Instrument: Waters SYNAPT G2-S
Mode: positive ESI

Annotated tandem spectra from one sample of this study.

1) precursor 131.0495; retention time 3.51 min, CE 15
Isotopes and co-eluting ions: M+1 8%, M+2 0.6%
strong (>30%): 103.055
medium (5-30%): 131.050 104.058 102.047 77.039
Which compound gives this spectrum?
Composition C9H7O+; not identified further. Confidence 1.00.
Candidates for C9H8O2 [M+H-H2O]+, with the chance of each: Cinnamic acid, O=C(O)C=Cc1ccccc1 (0.30); other (0.70)
Assigned peaks: 131.050 precursor; 103.055 C8H7+; 77.039 C6H5+

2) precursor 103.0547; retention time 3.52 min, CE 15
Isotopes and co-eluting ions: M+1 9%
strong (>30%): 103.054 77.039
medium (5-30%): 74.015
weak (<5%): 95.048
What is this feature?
Composition C8H7+; not identified further. Confidence 0.94.
Assigned peaks: 103.054 precursor; 77.039 C6H5+

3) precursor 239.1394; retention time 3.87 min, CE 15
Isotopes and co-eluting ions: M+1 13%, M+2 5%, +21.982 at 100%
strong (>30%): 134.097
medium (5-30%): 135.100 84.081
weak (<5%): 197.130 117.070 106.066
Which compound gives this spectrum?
C12H19N2O3+; most likely C12H18N2O3 as [M+H]+. No structure assigned. Likely class: Carboxylic acids and derivatives. Confidence 0.95.
Candidates for C12H18N2O3 [M+H]+, with the chance of each: CC(=O)NC(CCCCn1cccc1)C(=O)O (in silico) (0.21); other (0.79)
Assigned peaks: 197.130 C10H17N2O2+; 134.097 C9H12N+; 117.070 C9H9+; 106.066 C7H8N+; 84.081 C5H10N+

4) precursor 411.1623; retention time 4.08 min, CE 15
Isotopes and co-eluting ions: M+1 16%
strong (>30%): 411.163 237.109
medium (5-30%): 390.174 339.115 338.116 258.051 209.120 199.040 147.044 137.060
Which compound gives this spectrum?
No confident match or formula.

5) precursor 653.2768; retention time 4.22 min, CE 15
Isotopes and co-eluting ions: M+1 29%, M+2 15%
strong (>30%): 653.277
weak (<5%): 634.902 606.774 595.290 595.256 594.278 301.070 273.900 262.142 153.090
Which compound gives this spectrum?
Not annotated.

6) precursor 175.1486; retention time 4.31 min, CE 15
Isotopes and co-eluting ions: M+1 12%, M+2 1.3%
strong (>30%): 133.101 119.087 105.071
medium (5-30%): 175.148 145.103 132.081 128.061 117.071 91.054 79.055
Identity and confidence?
Composition C13H19+; not identified further. Confidence 0.92.
Assigned peaks: 175.148 precursor; 145.103 C11H13+; 133.101 C10H13+; 119.087 C9H11+; 117.071 C9H9+; 105.071 C8H9+; 91.054 C7H7+; 79.055 C6H7+

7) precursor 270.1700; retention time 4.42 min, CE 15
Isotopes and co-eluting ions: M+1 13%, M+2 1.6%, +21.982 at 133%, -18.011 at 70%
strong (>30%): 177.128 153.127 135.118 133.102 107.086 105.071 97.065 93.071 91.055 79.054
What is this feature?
C14H24NO4+; most likely C14H23NO4 as [M+H]+. No structure assigned. Likely class: Carboxylic acids and derivatives. Confidence 0.96.
Candidates for C14H23NO4 [M+H]+, with the chance of each: CCCCCC1C(=O)CCC1CC(=O)NCC(=O)O (in silico) (0.12); other (0.88)
Assigned peaks: 177.128 C12H17O+; 153.127 C10H17O+; 135.118 C10H15+; 133.102 C10H13+; 107.086 C8H11+; 105.071 C8H9+; 97.065 C6H9O+; 93.071 C7H9+; 91.055 C7H7+; 79.054 C6H7+

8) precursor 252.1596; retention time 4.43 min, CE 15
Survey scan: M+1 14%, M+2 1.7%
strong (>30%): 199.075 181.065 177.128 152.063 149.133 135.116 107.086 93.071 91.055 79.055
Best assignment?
Composition C14H22NO3+; not identified further. Confidence 0.94.
Assigned peaks: 177.128 C12H17O+; 149.133 C11H17+; 135.116 C10H15+; 107.086 C8H11+; 93.071 C7H9+; 91.055 C7H7+; 79.055 C6H7+
